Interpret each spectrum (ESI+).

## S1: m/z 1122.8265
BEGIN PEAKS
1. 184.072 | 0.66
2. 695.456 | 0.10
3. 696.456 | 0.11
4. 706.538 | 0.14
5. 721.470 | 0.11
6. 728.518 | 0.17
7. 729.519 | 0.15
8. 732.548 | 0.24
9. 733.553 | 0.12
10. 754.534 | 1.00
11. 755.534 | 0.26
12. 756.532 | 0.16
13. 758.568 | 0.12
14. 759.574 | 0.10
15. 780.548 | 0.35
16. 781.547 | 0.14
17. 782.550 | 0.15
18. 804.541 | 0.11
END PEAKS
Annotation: Unassigned. It comes off at 960 s.

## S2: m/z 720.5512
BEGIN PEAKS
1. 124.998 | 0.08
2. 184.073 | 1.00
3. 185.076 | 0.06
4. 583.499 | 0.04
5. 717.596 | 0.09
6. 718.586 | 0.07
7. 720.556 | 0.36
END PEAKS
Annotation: PC 31:0, C39H78NO8P, [M+H]+; phosphatidylcholine by its class-specific fragments. It comes off at 990 s.

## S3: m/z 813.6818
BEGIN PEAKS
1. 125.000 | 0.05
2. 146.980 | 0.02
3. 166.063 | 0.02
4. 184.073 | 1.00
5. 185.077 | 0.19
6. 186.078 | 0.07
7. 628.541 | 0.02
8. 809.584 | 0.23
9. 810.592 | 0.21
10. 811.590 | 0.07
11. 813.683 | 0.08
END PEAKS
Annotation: Ion C47H94N2O6P+, likely [M+H]+ of C47H93N2O6P; structure open. Class: Sphingolipids. (p = 0.92). It comes off at 953 s.

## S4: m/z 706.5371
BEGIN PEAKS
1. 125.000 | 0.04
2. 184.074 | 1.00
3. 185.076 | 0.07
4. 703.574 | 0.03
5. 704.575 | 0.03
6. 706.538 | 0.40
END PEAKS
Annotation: Lipid: PC 30:0 (C38H76NO8P, [M+H]+). It comes off at 964 s.

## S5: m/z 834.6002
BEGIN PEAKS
1. 125.001 | 0.06
2. 146.981 | 0.13
3. 184.073 | 1.00
4. 185.077 | 0.06
5. 208.002 | 0.16
6. 341.307 | 0.05
7. 385.272 | 0.06
8. 571.475 | 0.05 C37H63O4+
9. 647.537 | 0.04
10. 651.540 | 0.06
11. 653.553 | 0.10
12. 755.544 | 0.06
13. 830.561 | 0.05
14. 831.561 | 0.08
15. 831.677 | 0.05
16. 832.575 | 0.07
17. 832.713 | 0.04
18. 834.600 | 0.27 C48H85NO8P+ precursor
END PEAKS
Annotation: Ion C48H85NO8P+, likely [M+H]+ of C48H84NO8P; structure open. Class: Glycerophospholipids. (p = 0.96). It comes off at 979 s.

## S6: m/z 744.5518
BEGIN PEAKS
1. 146.981 | 0.13
2. 184.073 | 1.00
3. 185.074 | 0.05
4. 571.463 | 0.05
5. 575.508 | 0.05
6. 597.493 | 0.05
7. 601.513 | 0.13
8. 602.513 | 0.06 C38H68NO4+
9. 703.573 | 0.04
10. 705.593 | 0.04
11. 706.531 | 0.08
12. 726.571 | 0.04
13. 728.513 | 0.11
14. 729.521 | 0.04
15. 732.549 | 0.18
16. 733.565 | 0.06
17. 742.566 | 0.14
18. 744.553 | 0.08 C41H79NO8P+ precursor
END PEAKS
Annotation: Ion C41H79NO8P+, likely [M+H]+ of C41H78NO8P; structure open. Class: Glycerophospholipids. (p = 0.92). It comes off at 974 s.

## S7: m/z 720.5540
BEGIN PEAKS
1. 105.071 | 0.08 C8H9+
2. 125.001 | 0.05
3. 164.013 | 0.07
4. 184.073 | 1.00
5. 185.078 | 0.09
6. 361.280 | 0.06
7. 717.598 | 0.07
8. 718.531 | 0.08
9. 718.575 | 0.07
10. 720.550 | 0.32 C39H79NO8P+ precursor
END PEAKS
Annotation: phosphatidylcholine; PC 31:0; C39H78NO8P; [M+H]+. It comes off at 981 s.

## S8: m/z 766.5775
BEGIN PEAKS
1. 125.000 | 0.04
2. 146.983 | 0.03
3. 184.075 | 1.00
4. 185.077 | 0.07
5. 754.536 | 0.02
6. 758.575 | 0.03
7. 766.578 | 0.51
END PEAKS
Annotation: Ion formula C44H81NO7P+; adduct and structure open. Class: Glycerophospholipids. (p = 1.00). It comes off at 989 s.

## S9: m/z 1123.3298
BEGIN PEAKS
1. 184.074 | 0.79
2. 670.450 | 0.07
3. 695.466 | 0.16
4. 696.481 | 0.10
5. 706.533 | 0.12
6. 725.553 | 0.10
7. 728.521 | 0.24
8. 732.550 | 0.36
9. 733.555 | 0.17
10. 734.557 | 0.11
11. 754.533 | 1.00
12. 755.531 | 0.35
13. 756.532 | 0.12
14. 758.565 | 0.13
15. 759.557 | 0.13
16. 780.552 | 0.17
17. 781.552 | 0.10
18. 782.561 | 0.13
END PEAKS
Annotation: Unassigned. It comes off at 958 s.

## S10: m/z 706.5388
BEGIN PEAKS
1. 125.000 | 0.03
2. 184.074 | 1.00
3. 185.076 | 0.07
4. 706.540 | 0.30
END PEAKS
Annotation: Fragments are those of a phosphatidylcholine. Mass fits PC 30:0, C38H76NO8P, as [M+H]+. It comes off at 994 s.

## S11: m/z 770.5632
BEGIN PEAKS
1. 125.000 | 0.06
2. 146.981 | 0.14
3. 184.073 | 1.00
4. 185.074 | 0.06
5. 549.482 | 0.05
6. 571.469 | 0.07 C37H63O4+
7. 572.471 | 0.04
8. 579.524 | 0.03
9. 627.535 | 0.06 C41H71O4+
10. 732.555 | 0.08 C40H79NO8P+ (C3H2 lost)
11. 754.531 | 0.15
12. 755.534 | 0.08
13. 758.570 | 0.06
14. 759.565 | 0.04
15. 767.576 | 0.05
16. 768.491 | 0.03
17. 768.571 | 0.08
18. 770.558 | 0.09
END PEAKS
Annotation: Best ion formula, uncertain: C43H81NO8P+. It comes off at 963 s.

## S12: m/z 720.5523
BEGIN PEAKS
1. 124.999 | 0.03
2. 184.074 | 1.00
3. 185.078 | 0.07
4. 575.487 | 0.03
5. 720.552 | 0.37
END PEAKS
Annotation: [M+H]+ of PC 31:0, C39H78NO8P. (p = 0.95). It comes off at 995 s.

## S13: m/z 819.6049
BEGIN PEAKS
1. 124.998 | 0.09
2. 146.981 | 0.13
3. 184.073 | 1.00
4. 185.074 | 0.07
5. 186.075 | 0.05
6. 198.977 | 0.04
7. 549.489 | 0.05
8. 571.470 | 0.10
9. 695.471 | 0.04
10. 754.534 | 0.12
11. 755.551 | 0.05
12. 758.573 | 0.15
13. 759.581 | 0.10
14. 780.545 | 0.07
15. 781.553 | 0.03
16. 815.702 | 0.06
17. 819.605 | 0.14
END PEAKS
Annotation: Not annotated. It comes off at 973 s.

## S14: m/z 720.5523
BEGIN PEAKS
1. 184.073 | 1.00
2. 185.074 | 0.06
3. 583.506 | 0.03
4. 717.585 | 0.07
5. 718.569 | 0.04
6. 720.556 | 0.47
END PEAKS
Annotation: Lipid: PC 31:0 (C39H78NO8P, [M+H]+). It comes off at 993 s.

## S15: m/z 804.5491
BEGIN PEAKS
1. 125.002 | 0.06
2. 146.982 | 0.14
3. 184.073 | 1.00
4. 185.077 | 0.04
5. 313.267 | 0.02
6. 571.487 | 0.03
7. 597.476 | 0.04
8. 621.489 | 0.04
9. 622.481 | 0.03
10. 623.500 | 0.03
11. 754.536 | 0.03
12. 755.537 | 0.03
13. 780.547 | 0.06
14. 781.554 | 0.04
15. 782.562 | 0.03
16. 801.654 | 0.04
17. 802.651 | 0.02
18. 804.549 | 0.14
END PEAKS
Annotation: [M+H]+ of PC 38:7, C46H78NO8P. (p = 0.92). It comes off at 978 s.

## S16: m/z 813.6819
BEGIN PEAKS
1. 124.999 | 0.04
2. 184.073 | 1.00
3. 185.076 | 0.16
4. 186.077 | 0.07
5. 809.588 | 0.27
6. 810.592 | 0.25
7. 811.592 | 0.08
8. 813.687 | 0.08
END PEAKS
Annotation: Lipid: SM 42:2;O2 (C47H93N2O6P, [M+H]+). It comes off at 951 s.

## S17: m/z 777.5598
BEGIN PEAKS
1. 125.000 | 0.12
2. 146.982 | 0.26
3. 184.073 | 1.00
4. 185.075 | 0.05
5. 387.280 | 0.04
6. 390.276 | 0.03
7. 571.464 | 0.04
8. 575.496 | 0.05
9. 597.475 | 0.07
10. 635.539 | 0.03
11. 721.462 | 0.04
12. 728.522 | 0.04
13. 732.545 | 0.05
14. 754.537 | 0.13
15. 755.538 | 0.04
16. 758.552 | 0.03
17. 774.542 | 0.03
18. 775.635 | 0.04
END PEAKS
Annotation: No annotation. It comes off at 956 s.

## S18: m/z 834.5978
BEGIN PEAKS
1. 146.981 | 0.06
2. 184.073 | 1.00
3. 185.074 | 0.06
4. 207.999 | 0.16 C5H7NO6P+
5. 549.483 | 0.05
6. 652.541 | 0.04
7. 653.549 | 0.13
8. 780.550 | 0.07 C44H79NO8P+ (C4H6 lost)
9. 830.568 | 0.06
10. 831.566 | 0.08
11. 831.700 | 0.05
12. 832.584 | 0.07
13. 834.603 | 0.24 C48H85NO8P+ precursor
END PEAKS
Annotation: Ion C48H85NO8P+, likely [M+H]+ of C48H84NO8P; structure open. Class: Glycerophospholipids. (p = 0.98). It comes off at 981 s.

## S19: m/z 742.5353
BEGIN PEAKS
1. 125.003 | 0.06
2. 146.982 | 0.14
3. 184.074 | 1.00
4. 185.075 | 0.06
5. 542.490 | 0.05
6. 549.484 | 0.06 C35H65O4+
7. 571.462 | 0.05
8. 601.515 | 0.23 C39H69O4+
9. 602.520 | 0.11
10. 603.527 | 0.06
11. 725.557 | 0.09
12. 728.519 | 0.12 C40H75NO8P+ (CH2 lost)
13. 729.510 | 0.06
14. 732.549 | 0.13
15. 733.565 | 0.09
16. 734.549 | 0.06
17. 740.528 | 0.08
18. 742.536 | 0.23 C41H77NO8P+ precursor
END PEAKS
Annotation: Ion formula C41H77NO8P+; adduct and structure open. Class: Glycerophospholipids. (p = 0.94). It comes off at 946 s.

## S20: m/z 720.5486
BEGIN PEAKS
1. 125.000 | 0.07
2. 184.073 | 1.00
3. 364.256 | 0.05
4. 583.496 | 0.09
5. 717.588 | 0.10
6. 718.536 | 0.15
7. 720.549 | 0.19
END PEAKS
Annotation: [M+H]+ of PC 31:0, C39H78NO8P. (p = 0.91). It comes off at 975 s.

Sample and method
Source: Homo sapiens
Instrument: maXis
Sample metadata: extract: ethyl acetate:methanol:water 2:2:1; clinical group: cystic fibrosis; material: lung tissue
Dataset: Cystic Fibrosis Human lung tissue
